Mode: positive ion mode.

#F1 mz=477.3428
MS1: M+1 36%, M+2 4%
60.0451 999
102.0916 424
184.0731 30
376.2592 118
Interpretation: No annotation. Elutes at 808 s. Energy setting: 30.

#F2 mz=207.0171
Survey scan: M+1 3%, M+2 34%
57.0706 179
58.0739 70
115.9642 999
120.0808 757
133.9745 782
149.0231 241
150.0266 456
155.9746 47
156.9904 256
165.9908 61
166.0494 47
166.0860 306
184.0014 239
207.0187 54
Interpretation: No confident match or formula. Elutes at 789 s. Energy setting: 30.

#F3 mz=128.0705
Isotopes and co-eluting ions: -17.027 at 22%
55.0550 123 C4H7+ (C2H3NO2 lost)
69.0704 180 C5H9+ (CHNO2 lost)
77.0423 129
82.0656 669 C5H8N+ (CH2O2 lost)
83.0608 123
84.0448 296 C4H6NO+ (C2H4O lost)
85.0072 234
86.0604 178 C4H8NO+ (C2H2O lost)
86.0968 119
100.0759 230 C5H10NO+ (CO lost)
105.0732 138
110.0240 91
110.0602 163 C6H8NO+ (H2O lost)
128.0706 999 C6H10NO2+ precursor
Interpretation: Composition C6H10NO2+; not identified further. (p = 1.00). Elutes at 754 s. Energy setting: 30.

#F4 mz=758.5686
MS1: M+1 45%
86.0968 51 C5H12N+
184.0731 999 C5H15NO4P+
185.0766 28
Interpretation: Fragments are those of a phosphatidylcholine. Mass fits PC 34:2, C42H80NO8P, as [M+H]+. Elutes at 813 s. Energy setting: 30.

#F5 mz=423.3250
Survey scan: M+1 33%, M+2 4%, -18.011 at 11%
69.0705 58 C5H9+
83.0860 48 C6H11+
95.0859 42 C7H11+
109.1014 46 C8H13+
123.1168 47 C9H15+
157.1011 60 C12H13+
165.1273 57 C11H17O+
169.1010 35
183.1170 42 C14H15+
197.1323 38
211.1479 31
251.1791 118 C19H23+
253.1948 999 C19H25+
254.1981 134
Interpretation: Composition C29H43O2+; not identified further. (p = 0.95). Elutes at 764 s. Energy setting: 30.

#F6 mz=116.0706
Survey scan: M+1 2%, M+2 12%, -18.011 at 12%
70.0657 999 C4H8N+ (CH2O2 lost)
71.0690 27
72.0449 52 C3H6NO+ (C2H4O lost)
74.0606 42 C3H8NO+ (C2H2O lost)
74.0970 32
116.0707 327 C5H10NO2+ precursor
Interpretation: Composition C5H10NO2+; not identified further. Class: Carboxylic acids and derivatives. Possibly formed in the source. (p = 1.00). Elutes at 786 s. Energy setting: 30.

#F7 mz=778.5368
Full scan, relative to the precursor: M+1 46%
86.0968 60 C5H12N+
184.0732 999 C5H15NO4P+
185.0766 24
Interpretation: Fragments are those of a phosphatidylcholine. Mass fits PC 36:6, C44H76NO8P, as [M+H]+. Only the total of carbons and double bonds is known. Elutes at 809 s. Energy setting: 30.

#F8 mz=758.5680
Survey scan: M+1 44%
86.0968 50 C5H12N+
184.0731 999 C5H15NO4P+
185.0766 28
Interpretation: Fragments are those of a phosphatidylcholine. Mass fits PC 34:2, C42H80NO8P, as [M+H]+. Elutes at 789 s. Energy setting: 30.

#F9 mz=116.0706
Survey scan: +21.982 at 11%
70.0657 999 C4H8N+ (CH2O2 lost)
71.0690 27
72.0449 56 C3H6NO+ (C2H4O lost)
74.0606 35
74.0969 30
116.0707 329 C5H10NO2+ precursor
Interpretation: Composition C5H10NO2+; not identified further. Class: Carboxylic acids and derivatives. (p = 1.00). Elutes at 757 s. Energy setting: 30.

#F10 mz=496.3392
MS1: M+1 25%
60.0814 23
86.0968 95 C5H12N+
104.1072 740 C5H14NO+
105.1104 23
124.9997 25
184.0732 999 C5H15NO4P+
185.0768 30
313.2731 35
355.3201 32
478.3286 41 C24H49NO6P+ (H2O lost)
496.3381 24 C24H51NO7P+ precursor
Interpretation: lysophosphatidylcholine; LPC 16:0; C24H50NO7P; [M+H]+. Elutes at 805 s. Energy setting: 30.

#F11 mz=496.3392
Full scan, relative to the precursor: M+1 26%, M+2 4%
60.0814 22
86.0968 105 C5H12N+
104.1072 800 C5H14NO+
105.1104 22
124.9996 21
184.0732 999 C5H15NO4P+
185.0766 32
313.2733 33
478.3296 45 C24H49NO6P+ (H2O lost)
496.3385 26 C24H51NO7P+ precursor
Interpretation: lysophosphatidylcholine; LPC 16:0; C24H50NO7P; [M+H]+. The spectrum gives chain length, not branching or attachment site. Elutes at 781 s. Energy setting: 30.

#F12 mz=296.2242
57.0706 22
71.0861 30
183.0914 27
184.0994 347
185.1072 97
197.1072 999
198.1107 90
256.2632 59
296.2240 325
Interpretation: No confident match or formula. Elutes at 810 s. Energy setting: 30.

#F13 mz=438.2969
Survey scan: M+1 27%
57.0706 44
81.0707 44 C6H9+
86.0969 100
89.0601 39
95.0858 39 C7H11+
121.1014 54
126.0218 267
155.0112 80 C3H8O5P+
184.0737 163
266.2839 999 C18H36N+
267.2873 104
284.2943 268
353.2298 53
364.2614 49 C18H39NO4P+ (C3H6O2 lost)
Interpretation: C21H44NO6P, [M+H]+: LPE O-16:1 or an isomer (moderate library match). The chain is known only by its carbons and double bonds. Compound class: ether lysophosphatidylethanolamine. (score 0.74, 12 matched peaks). Elutes at 788 s. Energy setting: 30.

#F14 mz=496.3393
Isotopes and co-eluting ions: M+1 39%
86.0968 64 C5H12N+
104.1072 233 C5H14NO+
184.0732 999 C5H15NO4P+
185.0770 27
Interpretation: Level 3: LPC 16:0 | C24H50NO7P | [M+H]+. Elutes at 758 s. Energy setting: 30.

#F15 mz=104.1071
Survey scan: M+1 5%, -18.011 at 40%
56.0503 12
58.0659 501 C3H8N+ (C2H6O lost)
59.0692 11
60.0815 128 C3H10N+ (C2H4O lost)
61.0114 18
69.0341 26
86.0605 42
87.0445 107
104.1072 999 C5H14NO+ precursor
Interpretation: Composition C5H14NO+; not identified further. Class: Organonitrogen compounds. Possibly formed in the source. (p = 1.00). Elutes at 808 s. Energy setting: 30.

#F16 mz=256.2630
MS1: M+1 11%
57.0706 21 C4H9+
69.0705 8 C5H9+
71.0861 13 C5H11+
74.0606 14 C3H8NO+
85.1016 7 C6H13+
88.0761 56 C4H10NO+
95.0859 8 C7H11+
102.0915 23 C5H12NO+
116.1068 7 C6H14NO+
140.0680 34
256.2632 999 C16H34NO+ precursor
Interpretation: [M+H]+ of C16H33NO: Palmitamide, CCCCCCCCCCCCCCCC(N)=O, or an isomer much like it. Class: Fatty Acyls. (p = 0.93). Elutes at 755 s. Energy setting: 30.
Candidates for C16H33NO [M+H]+, with the chance of each: 93% Palmitamide, CCCCCCCCCCCCCCCC(N)=O; 7% other

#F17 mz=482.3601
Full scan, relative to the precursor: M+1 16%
57.0706 22 C4H9+
60.0815 23 C3H10N+
62.0607 36
71.0861 22 C5H11+
86.0969 75 C5H12N+
104.1073 999 C5H14NO+
105.1106 36
124.9998 43 C2H6O4P+
184.0733 159 C5H15NO4P+
341.3047 193
342.3077 36
482.3599 44 C24H53NO6P+ precursor
Interpretation: LPC O-16:0, C24H52NO6P, [M+H]+ (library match). (ether lysophosphatidylcholine). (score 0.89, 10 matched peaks). Elutes at 755 s. Energy setting: 30.

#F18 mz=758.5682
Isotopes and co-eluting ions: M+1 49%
86.0968 49 C5H12N+
184.0731 999 C5H15NO4P+
185.0766 25
Interpretation: [M+H]+ of PC 34:2, C42H80NO8P (rule-based lipid annotation). Elutes at 765 s. Energy setting: 30.

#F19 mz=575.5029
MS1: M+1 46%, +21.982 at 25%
55.0550 253 C4H7+
57.0706 650 C4H9+
67.0549 546 C5H7+
69.0705 626 C5H9+
71.0861 663 C5H11+
81.0703 893 C6H9+
83.0860 672 C6H11+
85.1016 372 C6H13+
95.0859 999 C7H11+
97.1015 517 C7H13+
109.1013 644 C8H13+
121.1012 248 C9H13+
123.1169 323 C9H15+
184.0735 248 C9H12O4+•
Interpretation: Likely formula C37H68O5 ([M+H-H2O]+, ion C37H67O4+). Class: Glycerolipids. (p = 0.93). Elutes at 796 s. Energy setting: 30.

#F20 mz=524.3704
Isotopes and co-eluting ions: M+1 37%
86.0968 67 C5H12N+
88.0397 57 C3H6NO2+
104.1072 290 C5H14NO+
106.0501 25
155.0103 25
184.0732 999 C5H15NO4P+
185.0768 46
339.2889 99 C21H39O3+
Interpretation: LPC 18:0, C26H54NO7P, [M+H]+; lysophosphatidylcholine by its class-specific fragments. Branching and the place of the chain on the backbone are not determined. Elutes at 794 s. Energy setting: 30.

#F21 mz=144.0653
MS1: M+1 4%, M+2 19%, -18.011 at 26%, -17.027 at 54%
62.9297 87
70.0657 114 C4H8N+ (C2H2O3 lost)
71.0497 64 C4H7O+ (C2H3NO2 lost)
84.0448 51 C4H6NO+ (C2H4O2 lost)
85.0288 62 C4H5O2+ (C2H5NO lost)
98.0603 999 C5H8NO+ (CH2O2 lost)
98.0967 122
99.0443 303 C5H7O2+ (CH3NO lost)
102.0551 105 C4H8NO2+ (C2H2O lost)
102.0915 213
121.9662 849
125.0232 79
127.0388 60 C6H7O3+ (NH3 lost)
144.0654 347 C6H10NO3+ precursor
Interpretation: Composition C6H10NO3+; not identified further. (p = 1.00). Elutes at 756 s. Energy setting: 30.

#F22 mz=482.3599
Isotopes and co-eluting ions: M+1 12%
60.0815 26 C3H10N+
62.0607 36
71.0861 27 C5H11+
85.1016 24 C6H13+
86.0969 78 C5H12N+
104.1073 999 C5H14NO+
105.1104 37
124.9998 31 C2H6O4P+
184.0732 175 C5H15NO4P+
310.3089 24
341.3047 216
342.3086 26
482.3600 42 C24H53NO6P+ precursor
Interpretation: LPC O-16:0, C24H52NO6P, [M+H]+ (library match). Branching and the place of the chain on the backbone are not determined. Class: ether lysophosphatidylcholine. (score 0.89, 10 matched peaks). Elutes at 778 s. Energy setting: 30.

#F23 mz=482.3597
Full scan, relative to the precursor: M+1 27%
57.0706 23 C4H9+
60.0815 25 C3H10N+
62.0607 41
71.0860 33 C5H11+
85.1015 25 C6H13+
86.0968 86 C5H12N+
104.1073 999 C5H14NO+
105.1106 35
124.9999 42 C2H6O4P+
184.0732 192 C5H15NO4P+
310.3093 22
341.3047 244
342.3060 41
482.3597 57 C24H53NO6P+ precursor
Interpretation: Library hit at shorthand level: LPC O-16:0 | C24H52NO6P | [M+H]+. Compound class: ether lysophosphatidylcholine. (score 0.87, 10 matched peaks). Elutes at 803 s. Energy setting: 30.

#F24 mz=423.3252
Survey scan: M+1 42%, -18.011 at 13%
69.0705 87 C5H9+
83.0860 74 C6H11+
85.0288 117 C4H5O2+
95.0858 51 C7H11+
109.1014 61 C8H13+
123.1168 54 C9H15+
157.1010 78 C12H13+
165.1268 57 C11H17O+
171.1165 44 C13H15+
183.1169 48 C14H15+
197.1326 50 C15H17+
251.1789 133
253.1947 999 C19H25+
254.1980 134
Interpretation: Composition C29H43O2+; not identified further. (p = 0.95). Elutes at 812 s. Energy setting: 30.

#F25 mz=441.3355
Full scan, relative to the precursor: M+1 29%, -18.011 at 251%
69.0705 111 C5H9+
95.0859 152 C7H11+
109.1014 169 C8H13+
123.1169 256 C9H15+
157.1010 377 C12H13+
159.1166 141 C12H15+
165.1272 151 C11H17O+
183.1169 111 C14H15+
251.1791 304 C19H23+
253.1948 533 C19H25+
271.2054 999 C19H27O+
272.2092 138
309.2216 171 C22H29O+
327.2315 177 C22H31O2+
Interpretation: Composition C29H45O3+; not identified further. Class: Steroids and steroid derivatives. (p = 0.96). Elutes at 764 s. Energy setting: 30.

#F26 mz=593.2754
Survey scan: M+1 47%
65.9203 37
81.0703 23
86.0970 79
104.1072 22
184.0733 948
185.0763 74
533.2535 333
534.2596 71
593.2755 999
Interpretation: Unknown. Elutes at 803 s. Energy setting: 30.

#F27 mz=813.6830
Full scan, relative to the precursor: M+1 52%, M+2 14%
86.0968 51 C5H12N+
184.0731 999 C5H15NO4P+
185.0766 24
Interpretation: SM 42:2;O2, C47H93N2O6P, [M+H]+; sphingomyelin by its class-specific fragments. Sum composition; the individual chains are not resolved. Elutes at 796 s. Energy setting: 30.

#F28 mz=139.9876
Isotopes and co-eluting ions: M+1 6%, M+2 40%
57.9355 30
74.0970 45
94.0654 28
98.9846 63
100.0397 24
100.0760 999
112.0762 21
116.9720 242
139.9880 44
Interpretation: No confident match or formula. Elutes at 776 s. Energy setting: 30.

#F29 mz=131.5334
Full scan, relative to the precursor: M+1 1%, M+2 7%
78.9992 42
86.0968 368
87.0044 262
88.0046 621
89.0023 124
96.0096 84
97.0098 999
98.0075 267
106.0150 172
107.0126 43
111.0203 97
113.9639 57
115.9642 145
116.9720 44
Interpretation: Unknown. Elutes at 772 s. Energy setting: 30.

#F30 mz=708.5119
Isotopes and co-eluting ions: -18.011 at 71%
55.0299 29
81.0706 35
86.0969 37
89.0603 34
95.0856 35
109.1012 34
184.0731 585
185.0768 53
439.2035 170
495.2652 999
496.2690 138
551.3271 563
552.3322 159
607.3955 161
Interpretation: Not annotated. Elutes at 805 s. Energy setting: 30.

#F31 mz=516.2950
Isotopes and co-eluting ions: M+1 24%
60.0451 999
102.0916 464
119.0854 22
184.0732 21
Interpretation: Unknown. Elutes at 815 s. Energy setting: 30.

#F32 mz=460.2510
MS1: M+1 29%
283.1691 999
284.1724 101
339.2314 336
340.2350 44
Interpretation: Unassigned. Elutes at 770 s. Energy setting: 30.

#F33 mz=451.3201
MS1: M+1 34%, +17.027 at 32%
69.0705 457 C5H9+
81.0704 275 C6H9+
83.0860 976 C6H11+
95.0859 510 C7H11+
109.1015 708 C8H13+
123.1169 245 C9H15+
184.0733 284
253.1953 492 C19H25+
282.1977 804 C20H26O+•
297.2214 999 C21H29O+
392.3068 304 C28H40O+•
407.3318 270 C29H43O+ (CO2 lost)
409.1744 399
410.1784 479
Interpretation: Composition C30H43O3+; not identified further. (p = 0.97). Elutes at 812 s. Energy setting: 30.

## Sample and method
Organism: Mus musculus
Mass spectrometer: Thermo Q Exactive Orbitrap
Time: day 21 after surgery
Treatment: sham surgery
Method: positive mode
Strain: C57BL/6
Material: kidney
Title: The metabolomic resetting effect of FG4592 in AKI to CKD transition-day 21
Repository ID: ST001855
